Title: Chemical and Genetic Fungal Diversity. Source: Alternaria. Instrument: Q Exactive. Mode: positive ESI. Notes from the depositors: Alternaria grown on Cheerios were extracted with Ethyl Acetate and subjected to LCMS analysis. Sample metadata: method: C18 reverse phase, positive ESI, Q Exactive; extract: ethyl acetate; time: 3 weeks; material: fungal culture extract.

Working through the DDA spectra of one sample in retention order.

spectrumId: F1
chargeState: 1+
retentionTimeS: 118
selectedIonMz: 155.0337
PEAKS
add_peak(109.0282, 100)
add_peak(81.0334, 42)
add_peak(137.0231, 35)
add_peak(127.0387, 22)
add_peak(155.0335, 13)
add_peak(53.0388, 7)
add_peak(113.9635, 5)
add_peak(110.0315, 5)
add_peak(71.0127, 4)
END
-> Composition C7H7O4+; not identified further. (p = 1.00).
Annotated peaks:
  53.0388 C4H5+
  71.0127 C3H3O2+ (loss of C4H4O2)
  81.0334 C5H5O+ (loss of C2H2O3)
  109.0282 C6H5O2+ (loss of CH2O2)
  127.0387 C6H7O3+ (loss of CO)
  137.0231 C7H5O3+ (loss of H2O)
  155.0335 precursor

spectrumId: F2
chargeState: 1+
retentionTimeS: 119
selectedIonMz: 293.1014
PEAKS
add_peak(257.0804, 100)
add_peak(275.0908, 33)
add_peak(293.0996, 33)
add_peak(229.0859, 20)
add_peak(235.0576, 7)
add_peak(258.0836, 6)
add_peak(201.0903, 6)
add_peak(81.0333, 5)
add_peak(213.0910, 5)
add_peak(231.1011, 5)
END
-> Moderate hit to Altenuene, COc1cc(O)c2c(c1)C1=CC(O)C(O)CC1(C)OC2=O; C15H16O6 as [M+H]+. The formula is firmer than the structure.
Annotated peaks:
  201.0903 C13H13O2+ (loss of C2H4O4)
  213.0910 C14H13O2+ (loss of CH4O4)
  229.0859 C14H13O3+ (loss of CH2O2 + H2O)
  231.1011 C14H15O3+ (loss of CH2O3)
  257.0804 C15H13O4+ (loss of 2 H2O)
  275.0908 C15H15O5+ (loss of H2O)
  293.0996 precursor

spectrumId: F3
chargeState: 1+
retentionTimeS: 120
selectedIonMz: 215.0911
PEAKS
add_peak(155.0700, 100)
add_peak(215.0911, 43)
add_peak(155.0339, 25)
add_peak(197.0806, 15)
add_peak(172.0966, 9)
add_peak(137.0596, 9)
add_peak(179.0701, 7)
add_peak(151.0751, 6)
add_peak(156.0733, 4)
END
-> Ion C10H15O5+, likely [M+H]+ of C10H14O5; structure open. (p = 0.94).
Annotated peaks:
  137.0596 C8H9O2+ (loss of C2H6O3)
  151.0751 C9H11O2+ (loss of CH2O2 + H2O)
  155.0339 C7H7O4+ (loss of C3H8O)
  155.0700 C8H11O3+ (loss of C2H4O2)
  179.0701 C10H11O3+ (loss of 2 H2O)
  197.0806 C10H13O4+ (loss of H2O)
  215.0911 precursor

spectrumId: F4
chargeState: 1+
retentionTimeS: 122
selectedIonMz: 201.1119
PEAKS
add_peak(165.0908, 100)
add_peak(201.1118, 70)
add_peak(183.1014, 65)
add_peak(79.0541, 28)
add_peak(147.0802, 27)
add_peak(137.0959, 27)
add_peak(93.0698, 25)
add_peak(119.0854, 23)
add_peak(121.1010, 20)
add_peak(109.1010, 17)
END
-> Ion C10H17O4+, likely [M+H]+ of C10H16O4; structure open. (p = 0.93).
Annotated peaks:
  79.0541 C6H7+
  93.0698 C7H9+
  109.1010 C8H13+ (loss of C2H4O4)
  119.0854 C9H11+ (loss of CH6O4)
  137.0959 C9H13O+ (loss of CH2O2 + H2O)
  147.0802 C10H11O+ (loss of 3 H2O)
  165.0908 C10H13O2+ (loss of 2 H2O)
  183.1014 C10H15O3+ (loss of H2O)
  201.1118 precursor

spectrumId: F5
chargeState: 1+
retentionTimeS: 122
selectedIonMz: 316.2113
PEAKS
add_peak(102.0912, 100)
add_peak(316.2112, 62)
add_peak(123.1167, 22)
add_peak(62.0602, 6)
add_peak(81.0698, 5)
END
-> Ion C16H30NO5+, likely [M+H]+ of C16H29NO5; structure open. Likely class: Fatty Acyls. (p = 0.92).
Chance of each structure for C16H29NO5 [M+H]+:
  COC(=O)CCC(=O)OCCN1C(C)(C)CC(O)CC1(C)C (0.11)
  CC1(C)CC(OC(=O)CCCC(=O)O)CC(C)(C)N1CCO (in silico) (0.03)
  COC(=O)CCC(=O)OC1CC(C)(C)N(CCO)C(C)(C)C1 (in silico) (0.03)
  not listed (0.83)
Annotated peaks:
  62.0602 C2H8NO+
  81.0698 C6H9+
  102.0912 C5H12NO+
  123.1167 C9H15+
  316.2112 precursor

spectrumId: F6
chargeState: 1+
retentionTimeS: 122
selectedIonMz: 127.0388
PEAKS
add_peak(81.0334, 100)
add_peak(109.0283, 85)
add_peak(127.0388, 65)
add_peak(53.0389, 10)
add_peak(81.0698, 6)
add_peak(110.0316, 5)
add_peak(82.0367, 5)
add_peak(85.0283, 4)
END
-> Composition C6H7O3+; not identified further. (p = 1.00).
Annotated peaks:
  53.0389 C4H5+ (loss of C2H2O3)
  81.0334 C5H5O+ (loss of CH2O2)
  85.0283 C4H5O2+ (loss of C2H2O)
  109.0283 C6H5O2+ (loss of H2O)
  127.0388 precursor

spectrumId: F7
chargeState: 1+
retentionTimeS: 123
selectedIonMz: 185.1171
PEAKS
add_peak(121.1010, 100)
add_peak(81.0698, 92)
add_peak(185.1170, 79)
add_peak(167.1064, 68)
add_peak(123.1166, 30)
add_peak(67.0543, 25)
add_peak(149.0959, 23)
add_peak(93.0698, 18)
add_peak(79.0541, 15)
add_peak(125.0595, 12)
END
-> Ion C10H17O3+, likely [M+H]+ of C10H16O3; structure open. (p = 0.94).
Annotated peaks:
  67.0543 C5H7+
  79.0541 C6H7+
  81.0698 C6H9+
  93.0698 C7H9+ (loss of C3H8O3)
  123.1166 C9H15+ (loss of CH2O3)
  125.0595 C7H9O2+ (loss of C3H8O)
  149.0959 C10H13O+ (loss of 2 H2O)
  167.1064 C10H15O2+ (loss of H2O)
  185.1170 precursor

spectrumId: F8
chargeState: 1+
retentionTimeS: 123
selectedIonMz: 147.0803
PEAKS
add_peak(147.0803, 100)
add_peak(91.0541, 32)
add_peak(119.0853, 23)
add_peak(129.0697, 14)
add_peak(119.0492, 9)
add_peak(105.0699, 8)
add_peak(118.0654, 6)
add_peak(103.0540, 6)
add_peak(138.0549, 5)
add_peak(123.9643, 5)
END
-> Composition C10H11O+; not identified further. (p = 1.00).
Annotated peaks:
  91.0541 C7H7+ (loss of C3H4O)
  103.0540 C8H7+ (loss of C2H4O)
  105.0699 C8H9+ (loss of C2H2O)
  119.0492 C8H7O+ (loss of C2H4)
  119.0853 C9H11+ (loss of CO)
  129.0697 C10H9+ (loss of H2O)
  147.0803 precursor

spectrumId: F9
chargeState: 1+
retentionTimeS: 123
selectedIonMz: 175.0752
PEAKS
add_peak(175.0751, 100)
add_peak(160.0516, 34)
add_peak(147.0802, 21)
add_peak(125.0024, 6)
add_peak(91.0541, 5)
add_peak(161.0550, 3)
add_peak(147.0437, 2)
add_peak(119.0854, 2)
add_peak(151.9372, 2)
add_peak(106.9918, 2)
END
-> Composition C11H11O2+; not identified further. (p = 1.00).
Annotated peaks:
  91.0541 C7H7+ (loss of C4H4O2)
  119.0854 C9H11+ (loss of C2O2)
  147.0437 C9H7O2+ (loss of C2H4)
  147.0802 C10H11O+ (loss of CO)
  160.0516 C10H8O2+•
  175.0751 precursor

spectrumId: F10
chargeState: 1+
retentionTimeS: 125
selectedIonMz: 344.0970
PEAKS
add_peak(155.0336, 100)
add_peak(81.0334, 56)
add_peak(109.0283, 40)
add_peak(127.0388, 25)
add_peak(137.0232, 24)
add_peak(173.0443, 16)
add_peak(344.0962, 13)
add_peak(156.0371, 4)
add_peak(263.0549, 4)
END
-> Composition C14H18NO9+; not identified further. (p = 0.98).
Annotated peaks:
  81.0334 C5H5O+
  109.0283 C6H5O2+
  127.0388 C6H7O3+
  137.0232 C7H5O3+
  155.0336 C7H7O4+
  173.0443 C7H9O5+
  263.0549 C13H11O6+ (loss of CH7NO3)
  344.0962 precursor

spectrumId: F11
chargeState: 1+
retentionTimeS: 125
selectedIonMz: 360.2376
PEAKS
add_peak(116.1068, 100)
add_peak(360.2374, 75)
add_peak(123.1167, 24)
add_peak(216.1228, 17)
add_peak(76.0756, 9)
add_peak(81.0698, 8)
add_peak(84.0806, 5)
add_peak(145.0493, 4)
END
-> Ion C18H34NO6+, likely [M+H]+ of C18H33NO6; structure open. (p = 0.95).
Annotated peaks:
  76.0756 C3H10NO+
  81.0698 C6H9+
  84.0806 C5H10N+
  116.1068 C6H14NO+
  123.1167 C9H15+
  145.0493 C6H9O4+
  216.1228 C10H18NO4+
  360.2374 precursor

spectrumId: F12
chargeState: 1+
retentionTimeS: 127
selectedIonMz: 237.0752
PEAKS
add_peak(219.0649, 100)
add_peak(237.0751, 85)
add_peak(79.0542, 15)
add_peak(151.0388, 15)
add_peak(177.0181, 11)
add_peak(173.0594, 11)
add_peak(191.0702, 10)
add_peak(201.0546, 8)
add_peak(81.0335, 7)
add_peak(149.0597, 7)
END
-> Composition C12H13O5+; not identified further. (p = 1.00).
Annotated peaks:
  79.0542 C6H7+
  81.0335 C5H5O+
  149.0597 C9H9O2+ (loss of C3H4O3)
  151.0388 C8H7O3+ (loss of C4H6O2)
  173.0594 C11H9O2+ (loss of CH2O2 + H2O)
  177.0181 C9H5O4+ (loss of C3H8O)
  191.0702 C11H11O3+ (loss of CH2O2)
  201.0546 C12H9O3+ (loss of 2 H2O)
  219.0649 C12H11O4+ (loss of H2O)
  237.0751 precursor

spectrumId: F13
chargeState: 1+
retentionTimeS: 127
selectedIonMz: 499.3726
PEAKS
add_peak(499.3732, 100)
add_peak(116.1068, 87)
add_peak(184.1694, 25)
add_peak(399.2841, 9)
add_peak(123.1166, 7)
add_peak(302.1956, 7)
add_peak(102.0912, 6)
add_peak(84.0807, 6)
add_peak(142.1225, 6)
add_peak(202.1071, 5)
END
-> Ion C27H51N2O6+, likely [M+H]+ of C27H50N2O6; structure open. (p = 0.94).
Annotated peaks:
  84.0807 C5H10N+
  102.0912 C5H12NO+
  116.1068 C6H14NO+
  123.1166 C9H15+
  142.1225 C8H16NO+
  184.1694 C11H22NO+
  202.1071 C9H16NO4+
  302.1956 C15H28NO5+
  399.2841 C21H39N2O5+
  499.3732 precursor

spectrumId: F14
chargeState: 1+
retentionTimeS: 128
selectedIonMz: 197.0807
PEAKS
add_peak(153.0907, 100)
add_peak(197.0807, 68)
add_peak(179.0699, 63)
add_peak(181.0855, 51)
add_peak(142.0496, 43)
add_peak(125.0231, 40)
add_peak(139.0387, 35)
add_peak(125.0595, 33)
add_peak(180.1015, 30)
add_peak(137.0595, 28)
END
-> Composition C10H13O4+; not identified further. (p = 0.99).
Annotated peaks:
  125.0231 C6H5O3+ (loss of C4H8O)
  125.0595 C7H9O2+ (loss of C3H4O2)
  137.0595 C8H9O2+ (loss of C2H4O2)
  139.0387 C7H7O3+ (loss of C3H6O)
  153.0907 C9H13O2+ (loss of CO2)
  179.0699 C10H11O3+ (loss of H2O)
  197.0807 precursor

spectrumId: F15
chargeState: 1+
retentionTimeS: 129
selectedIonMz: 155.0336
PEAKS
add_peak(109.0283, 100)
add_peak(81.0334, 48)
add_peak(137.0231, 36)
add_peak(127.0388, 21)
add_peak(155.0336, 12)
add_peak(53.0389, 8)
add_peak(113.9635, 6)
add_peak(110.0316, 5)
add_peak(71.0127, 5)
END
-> Composition C7H7O4+; not identified further. (p = 1.00).
Annotated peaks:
  53.0389 C4H5+
  71.0127 C3H3O2+ (loss of C4H4O2)
  81.0334 C5H5O+ (loss of C2H2O3)
  109.0283 C6H5O2+ (loss of CH2O2)
  127.0388 C6H7O3+ (loss of CO)
  137.0231 C7H5O3+ (loss of H2O)
  155.0336 precursor

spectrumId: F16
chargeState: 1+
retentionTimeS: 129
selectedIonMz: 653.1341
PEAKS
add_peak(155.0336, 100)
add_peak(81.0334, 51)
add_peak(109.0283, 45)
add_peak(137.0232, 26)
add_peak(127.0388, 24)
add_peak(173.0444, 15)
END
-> Formula only (level 4): C28H28O18, [M+H]+.
Annotated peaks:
  81.0334 C5H5O+
  109.0283 C6H5O2+
  127.0388 C6H7O3+
  137.0232 C7H5O3+
  155.0336 C7H7O4+
  173.0444 C7H9O5+

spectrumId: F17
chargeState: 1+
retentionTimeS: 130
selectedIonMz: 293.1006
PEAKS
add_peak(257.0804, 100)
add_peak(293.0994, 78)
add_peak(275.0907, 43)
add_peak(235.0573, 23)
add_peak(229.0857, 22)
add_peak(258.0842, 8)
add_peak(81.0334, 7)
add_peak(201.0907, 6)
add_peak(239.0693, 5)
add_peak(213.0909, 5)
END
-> C15H16O6, [M+H]+: Altenuene or an isomer (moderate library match). COc1cc(O)c2c(c1)C1=CC(O)C(O)CC1(C)OC2=O. (Organoheterocyclic compounds > Benzopyrans).
Annotated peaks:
  213.0909 C14H13O2+ (loss of CH4O4)
  229.0857 C14H13O3+ (loss of CH2O2 + H2O)
  239.0693 C15H11O3+ (loss of 3 H2O)
  257.0804 C15H13O4+ (loss of 2 H2O)
  275.0907 C15H15O5+ (loss of H2O)
  293.0994 precursor

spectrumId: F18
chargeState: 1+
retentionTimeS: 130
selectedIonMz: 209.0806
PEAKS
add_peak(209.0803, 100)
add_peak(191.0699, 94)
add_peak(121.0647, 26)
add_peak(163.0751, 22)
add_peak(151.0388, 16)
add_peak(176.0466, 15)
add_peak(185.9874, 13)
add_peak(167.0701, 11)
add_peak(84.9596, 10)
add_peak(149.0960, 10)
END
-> Composition C11H13O4+; not identified further. (p = 1.00).
Annotated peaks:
  121.0647 C8H9O+ (loss of C3H4O3)
  151.0388 C8H7O3+ (loss of C3H6O)
  163.0751 C10H11O2+ (loss of CH2O2)
  167.0701 C9H11O3+ (loss of C2H2O)
  176.0466 C10H8O3+•
  191.0699 C11H11O3+ (loss of H2O)
  209.0803 precursor

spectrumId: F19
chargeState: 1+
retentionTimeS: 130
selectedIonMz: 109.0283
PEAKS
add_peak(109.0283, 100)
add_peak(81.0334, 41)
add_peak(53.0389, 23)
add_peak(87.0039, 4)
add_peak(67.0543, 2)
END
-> Composition C6H5O2+; not identified further. (p = 1.00).
Chance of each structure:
  1,4-benzoquinone, O=C1C=CC(=O)C=C1 as [M+H]+ (0.27)
  5-Hydroxymethyl-2-furancarboxaldehyde, O=Cc1ccc(CO)o1 as [M+H-H2O]+ (0.10)
  1,2-Benzoquinone, O=C1C=CC=CC1=O as [M+H]+ (0.06)
  not listed (0.57)
Annotated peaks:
  53.0389 C4H5+ (loss of C2O2)
  81.0334 C5H5O+ (loss of CO)
  109.0283 precursor

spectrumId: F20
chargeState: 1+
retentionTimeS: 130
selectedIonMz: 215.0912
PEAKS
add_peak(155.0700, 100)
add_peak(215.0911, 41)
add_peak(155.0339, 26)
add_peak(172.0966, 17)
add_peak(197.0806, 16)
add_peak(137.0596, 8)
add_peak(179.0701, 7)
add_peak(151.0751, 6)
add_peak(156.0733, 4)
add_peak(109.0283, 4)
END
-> Ion C10H15O5+, likely [M+H]+ of C10H14O5; structure open. (p = 0.94).
Annotated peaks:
  109.0283 C6H5O2+
  137.0596 C8H9O2+ (loss of C2H6O3)
  151.0751 C9H11O2+ (loss of CH2O2 + H2O)
  155.0339 C7H7O4+ (loss of C3H8O)
  155.0700 C8H11O3+ (loss of C2H4O2)
  179.0701 C10H11O3+ (loss of 2 H2O)
  197.0806 C10H13O4+ (loss of H2O)
  215.0911 precursor
